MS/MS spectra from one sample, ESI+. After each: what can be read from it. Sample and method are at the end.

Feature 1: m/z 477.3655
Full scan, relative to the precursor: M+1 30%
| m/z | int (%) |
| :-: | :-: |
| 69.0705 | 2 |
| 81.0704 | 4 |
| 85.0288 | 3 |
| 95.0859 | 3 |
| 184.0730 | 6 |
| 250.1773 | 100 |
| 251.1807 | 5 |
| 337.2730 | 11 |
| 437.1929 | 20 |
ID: Unassigned. Retention 822 s. Energy setting: 30.

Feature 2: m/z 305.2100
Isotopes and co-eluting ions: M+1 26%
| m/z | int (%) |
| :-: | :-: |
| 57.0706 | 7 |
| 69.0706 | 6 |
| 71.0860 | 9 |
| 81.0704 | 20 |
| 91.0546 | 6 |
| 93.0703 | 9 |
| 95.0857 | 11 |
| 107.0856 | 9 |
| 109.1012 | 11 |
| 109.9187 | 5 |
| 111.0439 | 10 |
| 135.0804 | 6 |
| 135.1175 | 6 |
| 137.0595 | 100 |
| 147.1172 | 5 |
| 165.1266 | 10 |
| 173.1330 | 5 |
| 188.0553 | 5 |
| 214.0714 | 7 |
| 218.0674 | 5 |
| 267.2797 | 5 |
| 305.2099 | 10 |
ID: The ion is C19H29O3+. Retention 822 s. Energy setting: 30.
Structure candidates for C19H28O3 [M+H]+, most likely first: CC12CCCC1C1CCC3CC(=O)C(O)=C(O)C3(C)C1CC2: 9% | CC12CCC3C(CCC4C(=O)C(O)=CCC43C)C1CCC2O: 4% | CC12CCCC1C1CCC3=C(O)C(=O)CC(O)C3(C)C1CC2: 3% | none of these: 84%
Peak formulas, by exact mass: 57.0706 C4H9+ | 69.0706 C5H9+ | 71.0860 C5H11+ | 81.0704 C6H9+ | 91.0546 C7H7+ | 93.0703 C7H9+ | 95.0857 C7H11+ | 107.0856 C8H11+ | 109.1012 C8H13+ | 111.0439 C6H7O2+ | 135.0804 C9H11O+ | 135.1175 C10H15+ | 137.0595 C8H9O2+ | 147.1172 C11H15+ | 173.1330 C13H17+ | 305.2099 C19H29O3+ precursor

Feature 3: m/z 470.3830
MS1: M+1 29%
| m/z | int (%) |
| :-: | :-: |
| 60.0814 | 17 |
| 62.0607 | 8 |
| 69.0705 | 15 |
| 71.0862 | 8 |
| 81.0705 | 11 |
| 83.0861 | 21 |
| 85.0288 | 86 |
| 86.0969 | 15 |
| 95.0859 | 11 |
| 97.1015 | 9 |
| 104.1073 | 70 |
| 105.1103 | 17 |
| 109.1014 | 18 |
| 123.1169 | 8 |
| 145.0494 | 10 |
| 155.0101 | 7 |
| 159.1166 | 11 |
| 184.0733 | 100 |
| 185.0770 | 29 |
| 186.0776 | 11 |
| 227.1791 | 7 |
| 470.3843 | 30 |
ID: Fragments are those of a acylcarnitine. Mass fits CAR 20:1;O, C27H51NO5, as [M+H]+. Retention 822 s. Energy setting: 30.
Peak formulas, by exact mass: 60.0814 C3H10N+ | 62.0607 C2H8NO+ | 69.0705 C5H9+ | 71.0862 C5H11+ | 81.0705 C6H9+ | 83.0861 C6H11+ | 85.0288 C4H5O2+ | 86.0969 C5H12N+ | 95.0859 C7H11+ | 97.1015 C7H13+ | 104.1073 C5H14NO+ | 109.1014 C8H13+ | 123.1169 C9H15+ | 145.0494 C6H9O4+ | 159.1166 C12H15+ | 184.0733 C9H12O4+• | 227.1791 C17H23+ | 470.3843 C27H52NO5+ precursor

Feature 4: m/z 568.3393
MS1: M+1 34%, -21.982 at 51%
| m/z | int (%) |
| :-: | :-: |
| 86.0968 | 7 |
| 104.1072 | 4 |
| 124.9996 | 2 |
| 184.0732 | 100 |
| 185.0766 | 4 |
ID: Fragments are those of a lysophosphatidylcholine. Mass fits LPC 22:6, C30H50NO7P, as [M+H]+. Retention 827 s. Energy setting: 30.
Peak formulas, by exact mass: 86.0968 C5H12N+ | 184.0732 C5H15NO4P+

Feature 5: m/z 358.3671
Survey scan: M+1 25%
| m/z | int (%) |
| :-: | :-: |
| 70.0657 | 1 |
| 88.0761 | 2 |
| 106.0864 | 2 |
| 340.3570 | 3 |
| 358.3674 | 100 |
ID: The ion is C22H48NO2+. Retention 829 s. Energy setting: 30.
Peak formulas, by exact mass: 340.3570 C22H46NO+ (H2O lost) | 358.3674 C22H48NO2+ precursor

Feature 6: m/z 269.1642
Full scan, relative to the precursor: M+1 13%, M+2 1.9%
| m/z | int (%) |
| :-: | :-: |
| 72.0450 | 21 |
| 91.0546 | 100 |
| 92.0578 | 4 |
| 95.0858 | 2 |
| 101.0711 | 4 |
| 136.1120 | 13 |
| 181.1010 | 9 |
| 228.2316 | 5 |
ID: Ion C17H21N2O+, likely [M+H]+ of C17H20N2O; structure open. Class: Benzene and substituted derivatives. Retention 829 s. Energy setting: 30.
Structure candidates for C17H20N2O [M+H]+, most likely first: 1,1-dibenzyl-3,3-dimethylurea, CN(C)C(=O)N(Cc1ccccc1)Cc1ccccc1: 48% | none of these: 52%
Peak formulas, by exact mass: 72.0450 C3H6NO+ | 91.0546 C7H7+ | 136.1120 C9H14N+ | 181.1010 C14H13+ (C3H8N2O lost)

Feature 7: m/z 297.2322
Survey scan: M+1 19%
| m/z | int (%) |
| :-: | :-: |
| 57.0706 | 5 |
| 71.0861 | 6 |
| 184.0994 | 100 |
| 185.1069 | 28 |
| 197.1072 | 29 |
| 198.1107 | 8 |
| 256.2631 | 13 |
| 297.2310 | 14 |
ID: Ion C20H29N2+, likely [M+H]+ of C20H28N2; structure open. Class: Organonitrogen compounds. Retention 833 s. Energy setting: 30.
Peak formulas, by exact mass: 57.0706 C4H9+ | 71.0861 C5H11+ | 184.0994 C12H12N2+• | 185.1069 C12H13N2+ | 197.1072 C13H13N2+ | 297.2310 C20H29N2+ precursor

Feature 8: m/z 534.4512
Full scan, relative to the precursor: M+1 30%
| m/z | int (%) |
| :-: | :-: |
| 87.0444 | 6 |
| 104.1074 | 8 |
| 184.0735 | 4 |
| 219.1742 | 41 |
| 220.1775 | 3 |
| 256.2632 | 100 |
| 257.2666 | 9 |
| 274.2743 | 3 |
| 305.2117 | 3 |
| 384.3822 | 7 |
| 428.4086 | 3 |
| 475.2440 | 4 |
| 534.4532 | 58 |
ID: Best ion formula, uncertain: C33H60NO4+. Retention 834 s. Energy setting: 30.
Peak formulas, by exact mass: 87.0444 C4H7O2+ | 104.1074 C5H14NO+ | 219.1742 C15H23O+ | 256.2632 C16H34NO+ | 534.4532 C33H60NO4+ precursor

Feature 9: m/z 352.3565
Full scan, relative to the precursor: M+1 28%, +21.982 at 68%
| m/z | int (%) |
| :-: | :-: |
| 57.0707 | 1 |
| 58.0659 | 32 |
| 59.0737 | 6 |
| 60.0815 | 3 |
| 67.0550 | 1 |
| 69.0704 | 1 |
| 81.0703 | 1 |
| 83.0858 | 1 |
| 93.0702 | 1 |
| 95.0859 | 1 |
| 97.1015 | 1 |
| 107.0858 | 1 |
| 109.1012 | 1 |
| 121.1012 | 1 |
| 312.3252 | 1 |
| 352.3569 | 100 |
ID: The ion is C23H46NO+. Retention 834 s. Energy setting: 30.
Structure candidates for C23H46NO [M]+, most likely first: CCCCCCCCC=CCCCCCCCCC(=O)C[N+](C)(C)C (in silico): 8% | trimethyl-[(Z)-3-oxoicos-11-en-2-yl]azanium, CCCCCCCCC=CCCCCCCCC(=O)C(C)[N+](C)(C)C: 4% | none of these: 88%
Peak formulas, by exact mass: 58.0659 C3H8N+ | 60.0815 C3H10N+ | 352.3569 C23H46NO+ precursor

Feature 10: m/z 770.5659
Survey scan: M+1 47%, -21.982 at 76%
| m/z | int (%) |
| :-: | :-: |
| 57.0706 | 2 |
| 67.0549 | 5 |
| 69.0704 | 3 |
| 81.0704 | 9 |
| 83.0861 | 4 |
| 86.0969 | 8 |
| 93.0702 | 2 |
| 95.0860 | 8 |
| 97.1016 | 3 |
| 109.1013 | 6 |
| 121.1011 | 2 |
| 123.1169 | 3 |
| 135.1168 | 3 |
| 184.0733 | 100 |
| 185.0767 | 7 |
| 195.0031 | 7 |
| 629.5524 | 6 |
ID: Level 4: C43H81NO8P+. Retention 840 s. Energy setting: 30.
Peak formulas, by exact mass: 67.0549 C5H7+ | 81.0704 C6H9+ | 86.0969 C5H12N+ | 95.0860 C7H11+ | 109.1013 C8H13+ | 184.0733 C5H15NO4P+ | 629.5524 C41H73O4+

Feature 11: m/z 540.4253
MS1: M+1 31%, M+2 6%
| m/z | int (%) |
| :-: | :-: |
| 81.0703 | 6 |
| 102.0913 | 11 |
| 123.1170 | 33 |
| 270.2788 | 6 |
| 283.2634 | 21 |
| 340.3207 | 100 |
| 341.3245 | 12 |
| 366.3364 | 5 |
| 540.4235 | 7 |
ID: The ion is C31H58NO6+. Class: Fatty Acyls. Retention 841 s. Energy setting: 30.
Peak formulas, by exact mass: 81.0703 C6H9+ | 102.0913 C5H12NO+ | 123.1170 C9H15+ | 270.2788 C17H36NO+ | 283.2634 C18H35O2+ | 340.3207 C21H42NO2+ | 366.3364 C23H44NO2+ | 540.4235 C31H58NO6+ precursor

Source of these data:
Species: Mus musculus
MS platform: Thermo Q Exactive Orbitrap
Material: kidney
Method: positive mode
Time: day 21 after surgery
Strain: C57BL/6
Treatment: unilateral ischemia-reperfusion (UIR)
This injection: surgery: UIR
Data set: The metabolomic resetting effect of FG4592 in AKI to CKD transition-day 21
